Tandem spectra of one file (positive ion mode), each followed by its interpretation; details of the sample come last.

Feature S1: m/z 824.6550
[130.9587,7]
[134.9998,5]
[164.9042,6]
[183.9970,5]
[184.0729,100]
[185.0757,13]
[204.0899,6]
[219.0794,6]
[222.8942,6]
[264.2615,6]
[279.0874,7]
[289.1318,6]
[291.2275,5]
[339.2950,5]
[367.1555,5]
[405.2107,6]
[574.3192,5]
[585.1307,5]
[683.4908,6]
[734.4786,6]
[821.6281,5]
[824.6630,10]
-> [M+H]+ of PC O-40:4, C48H90NO7P (rule-based lipid annotation). Sum composition; the individual chains are not resolved. RT = 7.0 min.
Assigned peaks: 184.0729 C5H15NO4P+ | 219.0794 C16H11O+

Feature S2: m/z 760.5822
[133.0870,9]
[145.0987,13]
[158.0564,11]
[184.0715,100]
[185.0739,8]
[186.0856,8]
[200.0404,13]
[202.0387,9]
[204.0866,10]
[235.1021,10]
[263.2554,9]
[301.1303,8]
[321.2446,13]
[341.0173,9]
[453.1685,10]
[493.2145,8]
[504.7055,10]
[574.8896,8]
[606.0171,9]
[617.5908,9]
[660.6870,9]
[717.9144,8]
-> [M+H]+ of PC 34:1, C42H82NO8P (rule-based lipid annotation). RT = 5.5 min.
Assigned peaks: 204.0866 C8H14NO5+ | 321.2446 C23H31N+•

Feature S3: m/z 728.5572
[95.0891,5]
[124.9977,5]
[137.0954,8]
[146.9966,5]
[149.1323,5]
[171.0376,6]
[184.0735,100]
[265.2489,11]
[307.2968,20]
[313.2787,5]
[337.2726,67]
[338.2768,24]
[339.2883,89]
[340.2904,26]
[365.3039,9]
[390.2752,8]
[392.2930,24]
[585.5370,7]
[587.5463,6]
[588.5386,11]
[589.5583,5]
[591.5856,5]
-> Composition C41H79NO7P+; not identified further. Class: Glycerophospholipids. RT = 7.7 min.
Assigned peaks: 137.0954 C9H13O+ | 149.1323 C11H17+ | 184.0735 C5H15NO4P+ | 337.2726 C21H37O3+ | 339.2883 C21H39O3+ | 365.3039 C23H41O3+ | 390.2752 C20H41NO4P+ | 585.5370 C36H74O3P+ | 589.5583 C39H73O3+

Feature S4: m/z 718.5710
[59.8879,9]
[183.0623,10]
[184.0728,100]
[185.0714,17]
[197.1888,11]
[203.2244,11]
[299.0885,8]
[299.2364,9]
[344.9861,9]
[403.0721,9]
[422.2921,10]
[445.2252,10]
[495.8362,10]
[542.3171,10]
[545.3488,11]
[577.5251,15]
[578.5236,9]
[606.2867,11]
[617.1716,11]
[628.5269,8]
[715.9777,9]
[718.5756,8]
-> ether phosphatidylcholine; PC O-32:1; C40H80NO7P; [M+H]+. Sum composition; the individual chains are not resolved. RT = 6.0 min.
Assigned peaks: 184.0728 C5H15NO4P+ | 197.1888 C13H25O+ | 299.2364 C21H31O+ | 578.5236 C33H73NO4P+ | 628.5269 C40H70NO4+ loss of H11O3P | 718.5756 precursor

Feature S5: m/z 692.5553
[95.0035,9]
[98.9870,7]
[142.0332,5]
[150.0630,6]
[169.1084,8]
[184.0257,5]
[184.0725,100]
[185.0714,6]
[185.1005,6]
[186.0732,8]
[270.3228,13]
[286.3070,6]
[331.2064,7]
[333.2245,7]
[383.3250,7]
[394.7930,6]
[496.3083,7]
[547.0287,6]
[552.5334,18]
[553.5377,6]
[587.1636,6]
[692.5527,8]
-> [M+H]+ of PC O-30:0, C38H78NO7P (rule-based lipid annotation). RT = 7.4 min.
Assigned peaks: 184.0725 C5H15NO4P+ | 552.5334 C35H70NO3+ | 692.5527 precursor

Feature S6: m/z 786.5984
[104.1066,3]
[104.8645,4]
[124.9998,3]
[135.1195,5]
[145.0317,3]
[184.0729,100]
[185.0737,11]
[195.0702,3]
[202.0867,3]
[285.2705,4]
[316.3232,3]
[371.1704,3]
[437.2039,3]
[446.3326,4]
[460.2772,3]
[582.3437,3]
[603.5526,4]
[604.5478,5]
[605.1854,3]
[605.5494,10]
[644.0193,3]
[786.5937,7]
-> PC 36:2, C44H84NO8P, [M+H]+; phosphatidylcholine by its class-specific fragments. RT = 6.1 min.
Assigned peaks: 184.0729 C5H15NO4P+ | 605.5494 C39H73O4+ | 786.5937 precursor

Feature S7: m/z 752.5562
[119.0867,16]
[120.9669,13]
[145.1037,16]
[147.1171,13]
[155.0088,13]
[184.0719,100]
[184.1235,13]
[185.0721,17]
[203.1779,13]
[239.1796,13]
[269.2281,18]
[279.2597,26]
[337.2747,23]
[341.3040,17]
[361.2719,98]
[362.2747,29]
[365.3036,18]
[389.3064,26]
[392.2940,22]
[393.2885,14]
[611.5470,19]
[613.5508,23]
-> Composition C43H79NO7P+; not identified further. Class: Glycerophospholipids. RT = 7.0 min.
Assigned peaks: 147.1171 C11H15+ | 184.0719 C5H15NO4P+ | 184.1235 C14H16+• | 203.1779 C15H23+ | 239.1796 C18H23+ | 337.2747 C21H37O3+ | 341.3040 C21H41O3+ | 361.2719 C23H37O3+ | 365.3036 C23H41O3+ | 389.3064 C25H41O3+ | 393.2885 C23H39NO4+• | 613.5508 C41H73O3+

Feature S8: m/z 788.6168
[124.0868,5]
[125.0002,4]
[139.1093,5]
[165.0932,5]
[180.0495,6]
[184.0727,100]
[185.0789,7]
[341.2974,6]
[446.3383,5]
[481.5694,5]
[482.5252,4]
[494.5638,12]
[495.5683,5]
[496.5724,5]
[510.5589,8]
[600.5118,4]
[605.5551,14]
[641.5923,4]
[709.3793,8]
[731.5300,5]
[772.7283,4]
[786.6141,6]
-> [M+H]+ of PC 36:1, C44H86NO8P (rule-based lipid annotation). RT = 12.6 min.
Assigned peaks: 125.0002 C2H6O4P+ | 184.0727 C5H15NO4P+ | 446.3383 C24H49NO4P+ | 494.5638 C34H72N+ | 510.5589 C34H72NO+ | 600.5118 C35H71NO4P+ | 605.5551 C42H71NO+•

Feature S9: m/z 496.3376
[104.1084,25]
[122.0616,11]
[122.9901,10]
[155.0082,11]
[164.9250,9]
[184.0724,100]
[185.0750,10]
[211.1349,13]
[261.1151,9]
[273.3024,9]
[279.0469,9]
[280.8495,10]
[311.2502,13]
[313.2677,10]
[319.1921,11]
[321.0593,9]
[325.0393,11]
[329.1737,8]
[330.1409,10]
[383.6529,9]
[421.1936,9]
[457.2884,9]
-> lysophosphatidylcholine; LPC 16:0; C24H50NO7P; [M+H]+. RT = 5.8 min.
Assigned peaks: 184.0724 C5H15NO4P+ | 211.1349 C15H17N+• | 329.1737 C13H30O7P+

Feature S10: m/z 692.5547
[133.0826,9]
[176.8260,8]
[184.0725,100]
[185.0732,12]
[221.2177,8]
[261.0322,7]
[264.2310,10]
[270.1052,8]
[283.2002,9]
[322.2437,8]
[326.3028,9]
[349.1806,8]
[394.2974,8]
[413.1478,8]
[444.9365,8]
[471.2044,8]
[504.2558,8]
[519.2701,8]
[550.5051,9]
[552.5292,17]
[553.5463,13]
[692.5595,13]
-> [M+H]+ of PC O-30:0, C38H78NO7P (rule-based lipid annotation). RT = 7.0 min.
Assigned peaks: 184.0725 C5H15NO4P+ | 264.2310 C17H30NO+ | 326.3028 C20H40NO2+

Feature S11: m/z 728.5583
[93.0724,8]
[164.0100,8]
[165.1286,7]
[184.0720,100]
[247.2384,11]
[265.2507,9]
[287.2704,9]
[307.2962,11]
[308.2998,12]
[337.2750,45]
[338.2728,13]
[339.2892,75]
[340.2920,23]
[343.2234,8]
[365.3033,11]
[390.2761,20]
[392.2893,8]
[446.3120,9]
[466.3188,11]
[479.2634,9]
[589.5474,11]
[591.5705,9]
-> Tentative composition C41H79NO7P+. Class: Glycerophospholipids. RT = 7.1 min.
Assigned peaks: 164.0100 C4H7NO4P+ | 184.0720 C5H15NO4P+ | 265.2507 C18H33O+ | 337.2750 C21H37O3+ | 339.2892 C21H39O3+ | 343.2234 C15H36O6P+ | 365.3033 C23H41O3+ | 591.5705 C39H75O3+

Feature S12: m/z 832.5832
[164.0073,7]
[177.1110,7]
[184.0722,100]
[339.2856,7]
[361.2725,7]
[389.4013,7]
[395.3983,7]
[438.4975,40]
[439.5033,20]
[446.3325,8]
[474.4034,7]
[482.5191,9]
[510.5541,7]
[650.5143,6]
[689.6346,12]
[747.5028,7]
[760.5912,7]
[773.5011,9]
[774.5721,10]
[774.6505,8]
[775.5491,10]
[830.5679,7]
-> Lipid: PC 40:7 (C48H82NO8P, [M+H]+). RT = 10.1 min.
Assigned peaks: 184.0722 C5H15NO4P+ | 361.2725 C23H37O3+ | 474.4034 C27H57NO3P+ | 775.5491 C45H78NO7P+•

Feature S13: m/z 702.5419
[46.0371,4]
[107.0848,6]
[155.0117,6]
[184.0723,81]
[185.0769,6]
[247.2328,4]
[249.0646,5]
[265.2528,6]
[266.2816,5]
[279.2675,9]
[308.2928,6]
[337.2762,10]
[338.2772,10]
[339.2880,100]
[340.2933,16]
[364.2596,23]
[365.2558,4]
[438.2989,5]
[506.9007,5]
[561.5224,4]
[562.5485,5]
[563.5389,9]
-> Composition C39H77NO7P+; not identified further. Class: Glycerophospholipids. RT = 8.0 min.
Assigned peaks: 107.0848 C8H11+ | 184.0723 C5H15NO4P+ | 265.2528 C18H33O+ | 279.2675 C19H35O+ | 308.2928 C20H38NO+ | 339.2880 C21H39O3+ | 364.2596 C18H39NO4P+ | 438.2989 C21H45NO6P+ | 561.5224 C37H69O3+ | 563.5389 C37H71O3+

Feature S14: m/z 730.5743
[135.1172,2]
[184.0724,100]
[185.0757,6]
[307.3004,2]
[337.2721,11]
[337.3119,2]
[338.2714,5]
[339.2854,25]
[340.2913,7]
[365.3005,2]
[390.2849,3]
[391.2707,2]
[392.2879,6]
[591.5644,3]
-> Composition C41H81NO7P+; not identified further. Class: Glycerophospholipids. RT = 7.6 min.
Assigned peaks: 184.0724 C5H15NO4P+ | 337.2721 C21H37O3+

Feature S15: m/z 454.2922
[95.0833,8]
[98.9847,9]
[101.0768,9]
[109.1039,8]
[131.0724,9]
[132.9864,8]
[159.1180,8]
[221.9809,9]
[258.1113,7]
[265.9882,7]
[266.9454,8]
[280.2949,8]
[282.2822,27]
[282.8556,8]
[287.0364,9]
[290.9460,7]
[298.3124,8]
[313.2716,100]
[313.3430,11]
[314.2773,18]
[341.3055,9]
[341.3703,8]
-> Level 3: LPE 16:0 | C21H44NO7P | [M+H]+. RT = 6.2 min.
Assigned peaks: 98.9847 H4O4P+ | 258.1113 C8H21NO6P+ | 313.2716 C19H37O3+

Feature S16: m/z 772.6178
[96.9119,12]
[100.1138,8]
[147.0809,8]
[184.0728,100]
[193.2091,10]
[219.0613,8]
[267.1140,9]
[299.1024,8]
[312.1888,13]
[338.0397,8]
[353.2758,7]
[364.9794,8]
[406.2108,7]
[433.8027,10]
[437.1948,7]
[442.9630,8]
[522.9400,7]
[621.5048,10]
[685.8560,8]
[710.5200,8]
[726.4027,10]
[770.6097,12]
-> [M+H]+ of PC O-36:2, C44H86NO7P (rule-based lipid annotation). RT = 4.8 min.
Assigned peaks: 147.0809 C10H11O+ | 184.0728 C5H15NO4P+ | 219.0613 C5H16O7P+ | 267.1140 C14H20O3P+ | 299.1024 C14H20O5P+

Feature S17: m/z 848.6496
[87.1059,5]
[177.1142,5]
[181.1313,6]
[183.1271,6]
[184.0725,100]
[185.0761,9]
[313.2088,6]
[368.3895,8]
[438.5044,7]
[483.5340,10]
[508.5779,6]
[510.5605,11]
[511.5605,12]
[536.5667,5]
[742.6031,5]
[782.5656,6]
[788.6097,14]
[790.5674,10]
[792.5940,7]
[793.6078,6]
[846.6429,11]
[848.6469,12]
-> Level 3: PC O-42:6 | C50H90NO7P | [M+H]+. RT = 9.9 min.
Assigned peaks: 184.0725 C5H15NO4P+ | 368.3895 C24H50NO+ | 438.5044 C30H64N+ | 508.5779 C35H74N+ | 510.5605 C34H72NO+ | 788.6097 C48H85O6P+• | 792.5940 C46H83NO7P+ loss of C4H8 | 793.6078 C47H86O7P+ loss of C3H5N

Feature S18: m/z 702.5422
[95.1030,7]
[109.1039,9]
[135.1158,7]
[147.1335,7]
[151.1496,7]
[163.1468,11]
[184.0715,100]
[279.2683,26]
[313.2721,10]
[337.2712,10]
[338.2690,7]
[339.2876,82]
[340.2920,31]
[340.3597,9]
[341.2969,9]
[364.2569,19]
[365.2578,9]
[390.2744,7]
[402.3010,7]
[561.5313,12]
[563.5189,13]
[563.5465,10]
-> The ion is best explained as C39H77NO7P+. RT = 7.4 min.
Assigned peaks: 135.1158 C10H15+ | 163.1468 C12H19+ | 279.2683 C19H35O+ | 313.2721 C19H37O3+ | 337.2712 C21H37O3+ | 338.2690 C20H36NO3+ | 339.2876 C21H39O3+ | 390.2744 C20H41NO4P+

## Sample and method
Study organism: Pseudomonas aeruginosa group
MS platform: maXis
Study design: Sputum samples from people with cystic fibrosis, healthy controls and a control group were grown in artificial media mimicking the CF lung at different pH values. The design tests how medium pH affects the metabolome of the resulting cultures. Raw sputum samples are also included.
Material: sputum (uncultured)
Project: WinCF pH Experiments
Repository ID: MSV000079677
